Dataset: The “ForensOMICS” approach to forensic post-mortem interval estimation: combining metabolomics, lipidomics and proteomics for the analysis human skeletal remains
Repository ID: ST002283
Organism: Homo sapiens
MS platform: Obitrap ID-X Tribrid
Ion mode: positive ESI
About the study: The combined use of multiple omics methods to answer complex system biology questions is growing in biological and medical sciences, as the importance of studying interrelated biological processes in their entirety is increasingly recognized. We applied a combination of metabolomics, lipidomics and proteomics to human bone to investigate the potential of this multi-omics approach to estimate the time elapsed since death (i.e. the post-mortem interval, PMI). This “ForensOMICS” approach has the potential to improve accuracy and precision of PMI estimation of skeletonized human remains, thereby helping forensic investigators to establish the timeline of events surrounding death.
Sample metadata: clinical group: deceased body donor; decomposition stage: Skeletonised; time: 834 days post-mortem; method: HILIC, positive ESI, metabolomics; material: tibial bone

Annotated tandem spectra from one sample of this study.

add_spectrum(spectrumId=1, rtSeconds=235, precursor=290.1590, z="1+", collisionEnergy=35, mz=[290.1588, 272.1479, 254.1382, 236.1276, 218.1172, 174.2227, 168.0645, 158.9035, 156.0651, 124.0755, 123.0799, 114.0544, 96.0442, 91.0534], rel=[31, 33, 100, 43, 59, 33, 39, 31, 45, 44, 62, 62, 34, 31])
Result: Best ion formula, uncertain: C13H24NO6+. Confidence 0.87.
Fragment ions: 91.0534: C7H7+ (loss of C6H17NO6); 96.0442: C5H6NO+ (loss of C8H18O5); 114.0544: C5H8NO2+ (loss of C8H16O4); 123.0799: C8H11O+ (loss of C5H13NO5); 124.0755: C7H10NO+ (loss of C6H14O5); 156.0651: C7H10NO3+ (loss of C6H14O3); 218.1172: C13H16NO2+ (loss of H8O4); 236.1276: C13H18NO3+ (loss of 3 H2O); 254.1382: C13H20NO4+ (loss of 2 H2O); 272.1479: C13H22NO5+ (loss of H2O); 290.1588: precursor
Possible structures for C13H23NO6 [M+H]+ (probability): CCCC(O)C(O)CCC(=O)C1(O)C(=O)NC(C)C1O (in silico): 0.10; CCOC1OC2COC(C)(C)OC2C(O)C1NC(C)=O: 0.07; not listed: 0.83

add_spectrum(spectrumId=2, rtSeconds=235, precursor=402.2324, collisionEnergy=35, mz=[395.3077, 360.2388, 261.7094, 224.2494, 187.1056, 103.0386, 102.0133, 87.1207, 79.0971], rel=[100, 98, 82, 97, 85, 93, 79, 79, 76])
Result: Not annotated.

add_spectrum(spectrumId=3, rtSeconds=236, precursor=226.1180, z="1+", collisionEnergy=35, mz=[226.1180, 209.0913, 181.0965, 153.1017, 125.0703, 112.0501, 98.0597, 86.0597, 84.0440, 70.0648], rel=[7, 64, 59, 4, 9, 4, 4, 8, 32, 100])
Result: Likely formula C10H15N3O3 ([M+H]+, ion C10H16N3O3+). Confidence 0.87.
Fragment ions: 70.0648: C4H8N+ (loss of C6H8N2O3); 84.0440: C4H6NO+ (loss of C6H10N2O2); 86.0597: C4H8NO+ (loss of C6H8N2O2); 98.0597: C5H8NO+ (loss of C5H8N2O2); 112.0501: C4H6N3O+ (loss of C6H10O2); 125.0703: C6H9N2O+ (loss of C4H7NO2); 181.0965: C9H13N2O2+ (loss of CH3NO); 209.0913: C10H13N2O3+ (loss of NH3); 226.1180: precursor
Possible structures for C10H15N3O3 [M+H]+ (probability): NC(=O)CCC1NC(=O)C2CCCN2C1=O (in silico): 0.20; NC(=O)C1CCC(=O)N2CCCC2C(=O)N1: 0.04; NC(=O)C1CCCN1C(=O)C1CCC(=O)N1: 0.03; not listed: 0.73

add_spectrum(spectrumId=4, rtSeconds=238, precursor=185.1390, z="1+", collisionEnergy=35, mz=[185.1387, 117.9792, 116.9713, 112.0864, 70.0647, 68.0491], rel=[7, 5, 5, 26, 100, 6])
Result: Composition C8H17N4O+; not identified further. Confidence 0.97.
Fragment ions: 68.0491: C4H6N+ (loss of C4H11N3O); 70.0647: C4H8N+ (loss of C4H9N3O); 112.0864: C5H10N3+ (loss of C3H7NO); 185.1387: precursor

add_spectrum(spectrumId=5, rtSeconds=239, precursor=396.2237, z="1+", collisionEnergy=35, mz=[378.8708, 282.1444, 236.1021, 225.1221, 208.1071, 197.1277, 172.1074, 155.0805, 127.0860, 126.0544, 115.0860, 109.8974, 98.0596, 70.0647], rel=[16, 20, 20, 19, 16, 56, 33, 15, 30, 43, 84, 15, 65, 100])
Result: Likely formula C18H29N5O5 ([M+H]+, ion C18H30N5O5+). Confidence 0.92.
Fragment ions: 70.0647: C4H8N+; 98.0596: C5H8NO+; 115.0860: C5H11N2O+; 126.0544: C6H8NO2+; 127.0860: C6H11N2O+; 155.0805: C7H11N2O2+; 172.1074: C7H14N3O2+; 197.1277: C10H17N2O2+ (loss of C8H13N3O3); 208.1071: C10H14N3O2+ (loss of C8H16N2O3); 225.1221: C11H17N2O3+ (loss of C7H13N3O2); 236.1021: C11H14N3O3+ (loss of C7H16N2O2)
